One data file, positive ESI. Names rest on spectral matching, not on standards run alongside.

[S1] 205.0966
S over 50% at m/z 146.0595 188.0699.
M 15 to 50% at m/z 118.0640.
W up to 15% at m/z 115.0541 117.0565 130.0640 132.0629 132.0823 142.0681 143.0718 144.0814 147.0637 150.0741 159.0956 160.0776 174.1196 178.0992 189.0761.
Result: Putatively Tryptophan (C11H12N2O2, [M+H]+): NC(Cc1c[nH]c2ccccc12)C(=O)O The isomer O=C(O)CNCc1c[nH]c2ccccc12 fits about as well. Retention 0.7 min.
Fragment ions: 115.0541 = C9H7+; 118.0640 = C8H8N+; 130.0640 = C9H8N+; 144.0814 = C10H10N+; 146.0595 = C9H8NO+; 188.0699 = C11H10NO2+

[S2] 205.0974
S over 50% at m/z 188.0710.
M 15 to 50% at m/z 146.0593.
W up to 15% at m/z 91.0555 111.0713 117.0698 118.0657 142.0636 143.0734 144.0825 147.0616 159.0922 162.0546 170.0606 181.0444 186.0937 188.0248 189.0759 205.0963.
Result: C11H12N2O2, [M+H]+: Tryptophan or an isomer (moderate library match). OC(=O)C(N)Cc1c[nH]c2ccccc12 The spectrum does not separate it from O=C(O)CNCc1c[nH]c2ccccc12. Retention 0.6 min.
Fragment ions: 91.0555 = C7H7+; 117.0698 = C9H9+; 118.0657 = C8H8N+; 146.0593 = C9H8NO+; 159.0922 = C10H11N2+; 170.0606 = C11H8NO+; 188.0710 = C11H10NO2+; 205.0963 = C11H13N2O2+ precursor

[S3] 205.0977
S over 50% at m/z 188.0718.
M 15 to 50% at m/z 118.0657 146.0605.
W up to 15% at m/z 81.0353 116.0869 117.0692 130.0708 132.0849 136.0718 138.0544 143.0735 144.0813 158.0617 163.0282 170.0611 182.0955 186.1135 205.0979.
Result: [M+H]+ of C11H12N2O2. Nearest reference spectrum Tryptophan, NC(Cc1c[nH]c2ccccc12)C(=O)O; the fit is partial, so an isomer is as likely. The spectrum does not separate it from O=C(O)CNCc1c[nH]c2ccccc12. Retention 0.6 min.
Fragment ions: 117.0692 = C9H9+; 118.0657 = C8H8N+; 144.0813 = C10H10N+; 146.0605 = C9H8NO+; 170.0611 = C11H8NO+; 188.0718 = C11H10NO2+; 205.0979 = C11H13N2O2+ precursor

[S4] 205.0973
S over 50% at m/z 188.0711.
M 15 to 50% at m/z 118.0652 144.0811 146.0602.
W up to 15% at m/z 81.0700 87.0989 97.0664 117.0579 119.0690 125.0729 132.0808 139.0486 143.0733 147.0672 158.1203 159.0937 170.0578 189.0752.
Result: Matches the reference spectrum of Tryptophan. Formula C11H12N2O2, ion [M+H]+, structure NC(Cc1c[nH]c2ccccc12)C(=O)O. Retention 0.7 min.
Fragment ions: 118.0652 = C8H8N+ from *c1c[nH]c2ccccc12; 132.0808 = C9H10N+ from *Cc1c[nH]c2ccccc12; 144.0811 = C10H10N+; 146.0602 = C9H8NO+; 188.0711 = C11H10NO2+

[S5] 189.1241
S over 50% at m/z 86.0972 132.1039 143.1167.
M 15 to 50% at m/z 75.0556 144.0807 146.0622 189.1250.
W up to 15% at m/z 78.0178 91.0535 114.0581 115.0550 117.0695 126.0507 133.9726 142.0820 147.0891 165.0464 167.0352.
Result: Likely formula C8H16N2O3 ([M+H]+, ion C8H17N2O3+). Class: Carboxylic acids and derivatives. Retention 0.6 min.
Fragment ions: 75.0556 = C2H7N2O+; 78.0178 = CH4NO3+; 86.0972 = C5H12N+; 91.0535 = C7H7+; 143.1167 = C7H15N2O+; 189.1250 = C8H17N2O3+ precursor
Structure candidates for C8H16N2O3 [M+H]+, most likely first: Gly-Leu, CC(C)CC(NC(=O)CN)C(=O)O 26%; Gly-Ile, CCC(C)C(NC(=O)CN)C(=O)O 17%; 3-methyl-2-(methylcarbamoylamino)pentanoic acid, CCC(C)C(NC(=O)NC)C(=O)O 5%; something else 52%

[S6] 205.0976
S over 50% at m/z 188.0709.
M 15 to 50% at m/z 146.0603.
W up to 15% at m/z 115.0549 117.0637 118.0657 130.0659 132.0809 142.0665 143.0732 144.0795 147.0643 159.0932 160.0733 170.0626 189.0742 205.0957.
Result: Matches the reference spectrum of Tryptophan. Formula C11H12N2O2, ion [M+H]+, structure NC(Cc1c[nH]c2ccccc12)C(=O)O. The isomer O=C(O)CNCc1c[nH]c2ccccc12 fits about as well. Retention 0.9 min.
Fragment ions: 115.0549 = C9H7+; 118.0657 = C8H8N+; 130.0659 = C9H8N+; 132.0809 = C9H10N+; 144.0795 = C10H10N+; 146.0603 = C9H8NO+; 188.0709 = C11H10NO2+; 205.0957 = C11H13N2O2+ precursor

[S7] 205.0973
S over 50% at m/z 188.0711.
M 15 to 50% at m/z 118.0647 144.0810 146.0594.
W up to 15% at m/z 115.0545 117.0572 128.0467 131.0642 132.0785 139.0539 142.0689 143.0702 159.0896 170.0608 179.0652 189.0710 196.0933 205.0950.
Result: Formula C11H12N2O2, ion [M+H]+. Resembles Tryptophan (NC(Cc1c[nH]c2ccccc12)C(=O)O) but not peak for peak; possibly an isomer. Retention 0.7 min.
Fragment ions: 115.0545 = C9H7+; 118.0647 = C8H8N+; 144.0810 = C10H10N+; 146.0594 = C9H8NO+; 170.0608 = C11H8NO+; 188.0711 = C11H10NO2+; 205.0950 = C11H13N2O2+ precursor

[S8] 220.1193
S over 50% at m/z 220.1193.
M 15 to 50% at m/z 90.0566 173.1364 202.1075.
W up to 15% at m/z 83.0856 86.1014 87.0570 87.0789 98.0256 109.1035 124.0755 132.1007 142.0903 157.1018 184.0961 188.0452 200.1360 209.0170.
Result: The ion is C9H18NO5+. Retention 0.5 min.
Fragment ions: 83.0856 = C6H11+; 124.0755 = C7H10NO+; 132.1007 = C6H14NO2+; 184.0961 = C9H14NO3+; 202.1075 = C9H16NO4+; 220.1193 = C9H18NO5+ precursor
Structure candidates for C9H17NO5 [M+H]+, most likely first: pantothenic acid, CC(C)(CO)C(O)C(=O)NCCC(=O)O 35%; 2-[(2,4-dihydroxy-3,3-dimethylbutanoyl)amino]propanoic acid, CC(NC(=O)C(O)C(C)(C)CO)C(=O)O 4%; something else 61%

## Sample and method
Organism or sample type: Homo sapiens
MS platform: maXis
Method: RP C18 LC-MS/MS positive, maXis qTOF
Extract: 90% ethanol
Material: feces (swab extract)
Data set: AMG 500 antibiotics 09222016
Tags: Fecal, American Gut, antibiotic
